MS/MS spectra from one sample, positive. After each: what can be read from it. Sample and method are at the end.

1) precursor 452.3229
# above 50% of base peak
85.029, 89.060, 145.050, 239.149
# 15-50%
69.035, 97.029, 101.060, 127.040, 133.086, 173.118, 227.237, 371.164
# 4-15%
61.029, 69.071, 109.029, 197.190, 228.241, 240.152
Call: Ion C22H46NO8+, likely [M+NH4]+ of C22H42O8; structure open. Estimated probability 0.99. RT = 1349 s.
Annotated peaks: 61.029 C2H5O2+ | 69.035 C4H5O+ | 69.071 C5H9+ | 85.029 C4H5O2+ | 89.060 C4H9O2+ | 97.029 C5H5O2+ | 101.060 C5H9O2+ | 109.029 C6H5O2+ | 127.040 C6H7O3+ | 133.086 C6H13O3+ | 145.050 C6H9O4+ | 173.118 C9H17O3+ | 227.237 C15H31O+ | 239.149 C10H23O6+
Structure candidates for C22H42O8 [M+NH4]+, most likely first: CCCCCCCCCCCCCCC(OC1OC(CO)C(O)C(O)C1O)C(=O)O (in silico) (12%) | none of these (88%)

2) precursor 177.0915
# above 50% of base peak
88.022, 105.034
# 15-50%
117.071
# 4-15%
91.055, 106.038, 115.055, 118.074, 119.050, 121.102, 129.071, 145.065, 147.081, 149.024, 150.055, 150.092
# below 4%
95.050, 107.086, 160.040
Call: Composition C11H13O2+; not identified further. Estimated probability 0.93. RT = 1347 s.
Annotated peaks: 91.055 C7H7+ loss of C4H6O2 | 105.034 C7H5O+ loss of C4H8O | 115.055 C9H7+ loss of C2H6O2 | 117.071 C9H9+ loss of C2H4O2 | 119.050 C8H7O+ loss of C3H6O | 121.102 C9H13+ loss of C2O2 | 129.071 C10H9+ loss of CH4O2 | 145.065 C10H9O+ loss of CH4O | 147.081 C10H11O+ loss of CH2O

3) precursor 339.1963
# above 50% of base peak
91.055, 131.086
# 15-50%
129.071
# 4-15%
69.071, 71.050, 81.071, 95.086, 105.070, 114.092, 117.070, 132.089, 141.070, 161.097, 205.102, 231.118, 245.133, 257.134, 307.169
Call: Composition C22H27O3+; not identified further. Estimated probability 0.99. RT = 1348 s.
Annotated peaks: 69.071 C5H9+ | 71.050 C4H7O+ | 81.071 C6H9+ | 91.055 C7H7+ | 95.086 C7H11+ | 105.070 C8H9+ | 117.070 C9H9+ | 129.071 C10H9+ | 131.086 C10H11+ | 141.070 C11H9+ loss of C11H18O3 | 161.097 C11H13O+ loss of C11H14O2 | 205.102 C16H13+ loss of C6H14O3 | 257.134 C20H17+ loss of C2H10O3

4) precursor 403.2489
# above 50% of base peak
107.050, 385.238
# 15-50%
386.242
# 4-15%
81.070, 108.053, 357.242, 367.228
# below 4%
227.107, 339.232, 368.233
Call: Composition C24H35O5+; not identified further. Estimated probability 0.99. RT = 1311 s.
Annotated peaks: 81.070 C6H9+ | 107.050 C7H7O+ | 385.238 C24H33O4+ loss of H2O

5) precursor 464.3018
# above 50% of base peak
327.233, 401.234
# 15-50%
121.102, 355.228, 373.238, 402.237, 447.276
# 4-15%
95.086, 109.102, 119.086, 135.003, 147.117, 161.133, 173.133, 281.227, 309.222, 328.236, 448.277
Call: Ion C26H42NO6+, likely [M+NH4]+ of C26H38O6; structure open. Estimated probability 0.99. RT = 1349 s.
Annotated peaks: 95.086 C7H11+ | 109.102 C8H13+ | 119.086 C9H11+ | 121.102 C9H13+ | 147.117 C11H15+ | 161.133 C12H17+ | 173.133 C13H17+ | 327.233 C22H31O2+ loss of C4H11NO4 | 355.228 C23H31O3+ loss of C3H11NO3 | 401.234 C24H33O5+ loss of C2H9NO | 447.276 C26H39O6+ loss of NH3

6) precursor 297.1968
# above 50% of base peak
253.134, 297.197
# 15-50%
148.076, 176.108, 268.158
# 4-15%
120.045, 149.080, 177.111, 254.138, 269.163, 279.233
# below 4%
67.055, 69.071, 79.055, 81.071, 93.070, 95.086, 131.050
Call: Ion C19H25N2O+, likely [M+H]+ of C19H24N2O; structure open. Class: Benzene and substituted derivatives. Estimated probability 1.00. RT = 1322 s.
Annotated peaks: 81.071 C6H9+ | 95.086 C7H11+ | 120.045 C7H6NO+ loss of C12H19N | 148.076 C9H10NO+ loss of C10H15N | 176.108 C11H14NO+ loss of C8H11N | 253.134 C16H17N2O+ loss of C3H8 | 268.158 C17H20N2O+• | 297.197 precursor
Structure candidates for C19H24N2O [M+H]+, most likely first: [4-(diethylamino)phenyl]-[4-(ethylamino)phenyl]methanone, CCNc1ccc(C(=O)c2ccc(N(CC)CC)cc2)cc1 (30%) | none of these (70%)

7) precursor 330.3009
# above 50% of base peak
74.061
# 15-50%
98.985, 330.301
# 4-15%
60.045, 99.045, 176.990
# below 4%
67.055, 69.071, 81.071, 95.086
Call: Composition C19H40NO3+; not identified further. Estimated probability 0.99. RT = 1343 s.
Annotated peaks: 60.045 C2H6NO+ | 74.061 C3H8NO+ | 99.045 C5H7O2+ | 330.301 precursor

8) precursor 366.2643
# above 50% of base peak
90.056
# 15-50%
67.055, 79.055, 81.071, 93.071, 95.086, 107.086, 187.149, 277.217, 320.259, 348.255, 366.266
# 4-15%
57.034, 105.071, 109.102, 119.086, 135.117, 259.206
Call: Composition C21H36NO4+; not identified further. Class: Carboxylic acids and derivatives. Estimated probability 1.00. RT = 1318 s.
Annotated peaks: 57.034 C3H5O+ | 67.055 C5H7+ | 79.055 C6H7+ | 81.071 C6H9+ | 90.056 C3H8NO2+ | 93.071 C7H9+ | 95.086 C7H11+ | 105.071 C8H9+ | 107.086 C8H11+ | 109.102 C8H13+ | 119.086 C9H11+ | 135.117 C10H15+ | 187.149 C14H19+ loss of C7H17NO4 | 259.206 C18H27O+ loss of C3H9NO3 | 277.217 C18H29O2+ loss of C3H7NO2 | 348.255 C21H34NO3+ loss of H2O | 366.266 precursor

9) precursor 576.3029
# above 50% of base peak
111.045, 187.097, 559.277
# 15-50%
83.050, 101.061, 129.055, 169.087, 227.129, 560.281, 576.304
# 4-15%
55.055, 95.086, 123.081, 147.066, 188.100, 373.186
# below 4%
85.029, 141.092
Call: Ion C27H46NO12+, likely [M+NH4]+ of C27H42O12; structure open. Estimated probability 0.90. RT = 1340 s.
Annotated peaks: 55.055 C4H7+ | 83.050 C5H7O+ | 95.086 C7H11+ | 101.061 C5H9O2+ | 111.045 C6H7O2+ | 123.081 C8H11O+ | 129.055 C6H9O3+ | 147.066 C6H11O4+ | 169.087 C9H13O3+ | 187.097 C9H15O4+ | 227.129 C12H19O4+ | 559.277 C27H43O12+ loss of NH3 | 576.304 precursor

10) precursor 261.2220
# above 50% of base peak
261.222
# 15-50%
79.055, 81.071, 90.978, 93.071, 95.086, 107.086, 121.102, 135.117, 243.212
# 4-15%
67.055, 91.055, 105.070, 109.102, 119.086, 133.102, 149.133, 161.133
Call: Composition C18H29O+; not identified further. Estimated probability 1.00. RT = 1304 s.
Annotated peaks: 67.055 C5H7+ loss of C13H22O | 79.055 C6H7+ loss of C12H22O | 81.071 C6H9+ loss of C12H20O | 91.055 C7H7+ loss of C11H22O | 93.071 C7H9+ loss of C11H20O | 95.086 C7H11+ loss of C11H18O | 105.070 C8H9+ loss of C10H20O | 107.086 C8H11+ loss of C10H18O | 109.102 C8H13+ loss of C10H16O | 119.086 C9H11+ loss of C9H18O | 121.102 C9H13+ loss of C9H16O | 133.102 C10H13+ loss of C8H16O | 135.117 C10H15+ loss of C8H14O | 149.133 C11H17+ loss of C7H12O | 161.133 C12H17+ loss of C6H12O | 243.212 C18H27+ loss of H2O | 261.222 precursor

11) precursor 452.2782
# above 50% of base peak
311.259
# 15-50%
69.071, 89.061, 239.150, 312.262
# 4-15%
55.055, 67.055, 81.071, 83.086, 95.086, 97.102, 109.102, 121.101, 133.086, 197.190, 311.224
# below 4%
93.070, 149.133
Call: Lipid: LPE 16:1 (C21H42NO7P, [M+H]+). RT = 1307 s.
Annotated peaks: 55.055 C4H7+ | 67.055 C5H7+ | 69.071 C5H9+ | 81.071 C6H9+ | 83.086 C6H11+ | 89.061 C4H9O2+ | 95.086 C7H11+ | 97.102 C7H13+ | 109.102 C8H13+ | 121.101 C9H13+ | 133.086 C6H13O3+ | 197.190 C13H25O+ | 311.224 C18H31O4+ loss of C3H12NO3P | 311.259 C19H35O3+ loss of C2H8NO4P

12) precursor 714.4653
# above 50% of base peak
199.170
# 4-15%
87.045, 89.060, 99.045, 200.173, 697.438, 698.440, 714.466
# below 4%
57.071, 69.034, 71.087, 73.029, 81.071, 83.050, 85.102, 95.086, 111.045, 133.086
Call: Ion C34H68NO14+, likely [M+NH4]+ of C34H64O14; structure open. Estimated probability 0.93. RT = 1334 s.
Annotated peaks: 87.045 C4H7O2+ | 89.060 C4H9O2+ | 99.045 C5H7O2+ | 199.170 C12H23O2+ | 714.466 precursor

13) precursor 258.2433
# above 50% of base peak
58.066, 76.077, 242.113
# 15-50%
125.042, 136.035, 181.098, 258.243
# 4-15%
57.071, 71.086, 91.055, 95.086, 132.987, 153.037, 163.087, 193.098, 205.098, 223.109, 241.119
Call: Ion C15H32NO2+, likely [M+H]+ of C15H31NO2; structure open. Class: Fatty Acyls. Estimated probability 0.99. RT = 1328 s.
Annotated peaks: 57.071 C4H9+ | 58.066 C3H8N+ | 71.086 C5H11+ loss of C10H21NO2 | 76.077 C3H10NO+ loss of C12H22O | 91.055 C7H7+ loss of C8H25NO2 | 95.086 C7H11+ loss of C8H21NO2 | 258.243 precursor
Structure candidates for C15H31NO2 [M+H]+, most likely first: Lauric isopropanolamide, CCCCCCCCCCCC(=O)NCC(C)O (10%) | none of these (90%)

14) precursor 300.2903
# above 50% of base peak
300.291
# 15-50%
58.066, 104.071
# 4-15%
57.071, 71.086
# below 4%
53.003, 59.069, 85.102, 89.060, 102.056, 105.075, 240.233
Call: Composition C18H38NO2+; not identified further. Estimated probability 1.00. RT = 1328 s.
Annotated peaks: 57.071 C4H9+ | 58.066 C3H8N+ | 71.086 C5H11+ | 85.102 C6H13+ | 104.071 C4H10NO2+ loss of C14H28 | 300.291 precursor
Structure candidates, most likely first: laurcetium, CCCCCCCCCCCC[N+](C)(C)CC(=O)OCC as [M]+ (6%) | carboxymethyl-dimethyl-tetradecylazanium, CCCCCCCCCCCCCC[N+](C)(C)CC(=O)O as [M+H]+ (4%) | none of these (90%)

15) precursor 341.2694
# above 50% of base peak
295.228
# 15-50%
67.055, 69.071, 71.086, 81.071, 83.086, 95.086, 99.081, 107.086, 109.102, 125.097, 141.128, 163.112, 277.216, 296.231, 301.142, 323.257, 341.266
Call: Ion C20H37O4+, likely [M+H]+ of C20H36O4; structure open. Estimated probability 0.92. RT = 1334 s.
Annotated peaks: 67.055 C5H7+ | 69.071 C5H9+ | 71.086 C5H11+ | 81.071 C6H9+ | 83.086 C6H11+ | 95.086 C7H11+ | 99.081 C6H11O+ | 107.086 C8H11+ | 109.102 C8H13+ | 125.097 C8H13O+ | 141.128 C9H17O+ | 295.228 C18H31O3+ loss of C2H6O

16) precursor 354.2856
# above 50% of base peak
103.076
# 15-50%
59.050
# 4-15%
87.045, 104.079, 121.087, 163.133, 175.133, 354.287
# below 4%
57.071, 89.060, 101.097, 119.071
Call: Ion C17H40NO6+, likely [M+NH4]+ of C17H36O6; structure open. Class: Organooxygen compounds. Estimated probability 0.95. RT = 1316 s.
Annotated peaks: 59.050 C3H7O+ | 87.045 C4H7O2+ | 103.076 C5H11O2+ | 121.087 C5H13O3+ | 163.133 C8H19O3+ loss of C9H21NO3 | 175.133 C9H19O3+ loss of C8H21NO3 | 354.287 precursor
Structure candidates for C17H36O6 [M+NH4]+, most likely first: CCCCOCCOCCOCOCCOCCOCCCC (42%) | none of these (58%)

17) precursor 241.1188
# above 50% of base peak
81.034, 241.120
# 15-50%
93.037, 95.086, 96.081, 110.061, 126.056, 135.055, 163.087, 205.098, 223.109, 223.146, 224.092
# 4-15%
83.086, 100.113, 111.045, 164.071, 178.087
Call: Composition C11H17N2O4+; not identified further. Estimated probability 0.98. RT = 1301 s.
Annotated peaks: 81.034 C5H5O+ loss of C6H12N2O3 | 83.086 C6H11+ loss of C5H6N2O4 | 95.086 C7H11+ loss of C4H6N2O4 | 96.081 C6H10N+ loss of C5H7NO4 | 100.113 C6H14N+ loss of C5H3NO4 | 110.061 C6H8NO+ loss of C5H9NO3 | 111.045 C6H7O2+ loss of C5H10N2O2 | 126.056 C6H8NO2+ loss of C5H9NO2 | 135.055 C7H7N2O+ loss of C4H10O3 | 163.087 C9H11N2O+ loss of C2H6O3 | 164.071 C9H10NO2+ loss of C2H7NO2 | 178.087 C10H12NO2+ loss of CH5NO2 | 205.098 C11H13N2O2+ loss of 2 H2O | 223.109 C11H15N2O3+ loss of H2O | 241.120 precursor

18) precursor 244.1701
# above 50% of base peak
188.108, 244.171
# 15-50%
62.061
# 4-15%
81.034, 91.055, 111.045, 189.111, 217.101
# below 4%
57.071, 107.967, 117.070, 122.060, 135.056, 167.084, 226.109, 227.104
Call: Composition C16H22NO+; not identified further. Estimated probability 1.00. RT = 1312 s.
Annotated peaks: 62.061 C2H8NO+ loss of C14H14 | 81.034 C5H5O+ loss of C11H17N | 91.055 C7H7+ loss of C9H15NO | 188.108 C12H14NO+ loss of C4H8 | 244.171 precursor
Structure candidates for C16H23NO2 [M+H-H2O]+, most likely first: Bufuralol, CCc1cccc2cc(C(O)CNC(C)(C)C)oc12 (30%) | none of these (70%)

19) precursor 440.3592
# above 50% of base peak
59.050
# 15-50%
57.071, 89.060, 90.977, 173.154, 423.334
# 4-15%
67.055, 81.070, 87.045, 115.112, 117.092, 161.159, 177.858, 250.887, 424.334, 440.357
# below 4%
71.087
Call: Ion C22H50NO7+, likely [M+NH4]+ of C22H46O7; structure open. Class: Organooxygen compounds. Estimated probability 0.96. RT = 1354 s.
Annotated peaks: 57.071 C4H9+ | 59.050 C3H7O+ | 67.055 C5H7+ | 81.070 C6H9+ | 87.045 C4H7O2+ | 89.060 C4H9O2+ | 115.112 C7H15O+ | 117.092 C6H13O2+ | 173.154 C10H21O2+ | 423.334 C22H47O7+ loss of NH3 | 440.357 precursor
Structure candidates for C22H46O7 [M+NH4]+, most likely first: CCCCOCC(C)OCC(C)OCC(C)OCC(C)OCC(C)OCC(C)O (34%) | CCCCOC(C)COC(C)COC(C)COC(C)COC(C)COC(C)CO (7%) | CCCCOCCCOCCCOCCCOCCCOCCCOCCCO (in silico) (3%) | none of these (56%)

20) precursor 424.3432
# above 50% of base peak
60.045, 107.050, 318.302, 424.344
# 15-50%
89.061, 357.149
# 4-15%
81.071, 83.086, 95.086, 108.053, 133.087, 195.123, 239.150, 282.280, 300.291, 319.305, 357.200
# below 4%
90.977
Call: Composition C25H46NO4+; not identified further. Estimated probability 1.00. RT = 1341 s.
Annotated peaks: 60.045 C2H6NO+ | 81.071 C6H9+ | 83.086 C6H11+ | 95.086 C7H11+ | 107.050 C7H7O+ | 282.280 C18H36NO+ loss of C7H10O3 | 300.291 C18H38NO2+ loss of C7H8O2 | 318.302 C18H40NO3+ loss of C7H6O | 424.344 precursor

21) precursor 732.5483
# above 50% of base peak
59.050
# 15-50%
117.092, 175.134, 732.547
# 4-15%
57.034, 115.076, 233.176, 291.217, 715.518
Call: C36H74O13, seen as [M+NH4]+; assigned to PPG (12), CC(O)COC(C)COC(C)COC(C)COC(C)COC(C)COC(C)COC(C)COC(C)COC(C)COC(C)COC(C)CO. Class: Organooxygen compounds. Estimated probability 0.94. RT = 1336 s.
Annotated peaks: 57.034 C3H5O+ | 59.050 C3H7O+ | 115.076 C6H11O2+ | 117.092 C6H13O2+ | 175.134 C9H19O3+ | 233.176 C12H25O4+ | 291.217 C15H31O5+ | 732.547 precursor
Structure candidates for C36H74O13 [M+NH4]+, most likely first: PPG (12), CC(O)COC(C)COC(C)COC(C)COC(C)COC(C)COC(C)COC(C)COC(C)COC(C)COC(C)COC(C)CO (94%) | none of these (6%)

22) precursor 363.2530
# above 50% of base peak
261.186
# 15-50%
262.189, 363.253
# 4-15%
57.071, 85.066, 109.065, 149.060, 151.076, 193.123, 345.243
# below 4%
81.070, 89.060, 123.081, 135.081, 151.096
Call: Composition C22H35O4+; not identified further. Estimated probability 1.00. RT = 1352 s.
Annotated peaks: 57.071 C4H9+ | 85.066 C5H9O+ | 109.065 C7H9O+ | 149.060 C9H9O2+ | 151.076 C9H11O2+ | 193.123 C12H17O2+ loss of C10H18O2 | 261.186 C17H25O2+ loss of C5H10O2 | 363.253 precursor

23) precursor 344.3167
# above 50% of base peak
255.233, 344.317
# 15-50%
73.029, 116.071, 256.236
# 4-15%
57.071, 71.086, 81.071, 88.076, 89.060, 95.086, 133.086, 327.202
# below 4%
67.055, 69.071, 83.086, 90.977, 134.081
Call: Composition C20H42NO3+; not identified further. Estimated probability 0.98. RT = 1350 s.
Annotated peaks: 57.071 C4H9+ | 71.086 C5H11+ | 73.029 C3H5O2+ | 81.071 C6H9+ | 88.076 C4H10NO+ | 95.086 C7H11+ | 116.071 C5H10NO2+ | 255.233 C16H31O2+ loss of C4H11NO | 344.317 precursor

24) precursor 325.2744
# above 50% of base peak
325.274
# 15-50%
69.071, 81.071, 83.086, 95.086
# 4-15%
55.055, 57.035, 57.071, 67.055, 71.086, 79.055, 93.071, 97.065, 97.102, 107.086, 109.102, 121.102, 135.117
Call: Composition C20H37O3+; not identified further. Class: Glycerolipids. Estimated probability 1.00. RT = 1340 s.
Annotated peaks: 55.055 C4H7+ | 57.035 C3H5O+ | 57.071 C4H9+ | 67.055 C5H7+ | 69.071 C5H9+ | 71.086 C5H11+ | 79.055 C6H7+ | 81.071 C6H9+ | 83.086 C6H11+ | 93.071 C7H9+ | 95.086 C7H11+ | 97.065 C6H9O+ | 97.102 C7H13+ | 107.086 C8H11+ | 109.102 C8H13+ | 121.102 C9H13+ | 135.117 C10H15+ loss of C10H22O3 | 325.274 precursor

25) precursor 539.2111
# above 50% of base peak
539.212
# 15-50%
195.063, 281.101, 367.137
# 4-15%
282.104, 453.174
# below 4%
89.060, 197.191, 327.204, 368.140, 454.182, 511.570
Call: Composition C24H36NaO12+; not identified further. Estimated probability 1.00. RT = 1317 s.
Annotated peaks: 195.063 C8H12NaO4+ | 281.101 C12H18NaO6+ | 539.212 precursor

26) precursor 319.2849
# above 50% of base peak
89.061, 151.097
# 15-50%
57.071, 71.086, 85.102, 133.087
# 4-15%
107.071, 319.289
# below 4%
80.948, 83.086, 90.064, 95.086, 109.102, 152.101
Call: Composition C18H39O4+; not identified further. Class: Organooxygen compounds. Estimated probability 1.00. RT = 1356 s.
Annotated peaks: 57.071 C4H9+ | 71.086 C5H11+ | 85.102 C6H13+ | 107.071 C4H11O3+ | 151.097 C6H15O4+ loss of C12H24 | 319.289 precursor

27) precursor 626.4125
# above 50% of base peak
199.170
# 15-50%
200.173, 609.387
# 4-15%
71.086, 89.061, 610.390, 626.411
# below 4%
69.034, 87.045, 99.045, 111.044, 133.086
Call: Ion C30H60NO12+, likely [M+NH4]+ of C30H56O12; structure open. Estimated probability 0.97. RT = 1334 s.
Annotated peaks: 71.086 C5H11+ | 89.061 C4H9O2+ | 199.170 C12H23O2+ | 609.387 C30H57O12+ loss of NH3 | 626.411 precursor

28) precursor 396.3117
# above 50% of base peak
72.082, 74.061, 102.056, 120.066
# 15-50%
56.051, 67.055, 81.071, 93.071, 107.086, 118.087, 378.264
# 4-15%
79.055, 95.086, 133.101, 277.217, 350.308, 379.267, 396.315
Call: Composition C23H42NO4+; not identified further. Class: Carboxylic acids and derivatives. Estimated probability 1.00. RT = 1301 s.
Annotated peaks: 56.051 C3H6N+ | 67.055 C5H7+ | 72.082 C4H10N+ | 74.061 C3H8NO+ | 79.055 C6H7+ | 81.071 C6H9+ | 93.071 C7H9+ | 95.086 C7H11+ | 102.056 C4H8NO2+ | 107.086 C8H11+ | 118.087 C5H12NO2+ | 120.066 C4H10NO3+ | 133.101 C10H13+ | 277.217 C18H29O2+ loss of C5H13NO2 | 350.308 C22H40NO2+ loss of CH2O2 | 396.315 precursor

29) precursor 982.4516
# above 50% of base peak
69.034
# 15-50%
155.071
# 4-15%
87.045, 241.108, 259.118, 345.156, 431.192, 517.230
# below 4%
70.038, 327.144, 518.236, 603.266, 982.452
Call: Ion C44H72NO23+, likely [M+NH4]+ of C44H68O23; structure open. Estimated probability 0.91. RT = 1337 s.
Annotated peaks: 69.034 C4H5O+ | 87.045 C4H7O2+ | 155.071 C8H11O3+ | 241.108 C12H17O5+ | 259.118 C12H19O6+ | 345.156 C16H25O8+ | 431.192 C20H31O10+ | 517.230 C24H37O12+ | 982.452 precursor
Structure candidates for C44H68O23 [M+NH4]+, most likely first: CC(O)CC(=O)OC(C)CC(=O)OC(C)CC(=O)OC(C)CC(=O)OC(C)CC(=O)OC(C)CC(=O)OC(C)CC(=O)OC(C)CC(=O)OC(C)CC(=O)OC(C)CC(=O)OC(C)CC(=O)O (in silico) (19%) | none of these (81%)

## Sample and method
Sample origin: Cyrtopodium glutiniferum
Instrument: Q Exactive Plus
Preparation in this study: Orchid extracts analysed on a Q Exactive Plus mass spectrometer.
Project: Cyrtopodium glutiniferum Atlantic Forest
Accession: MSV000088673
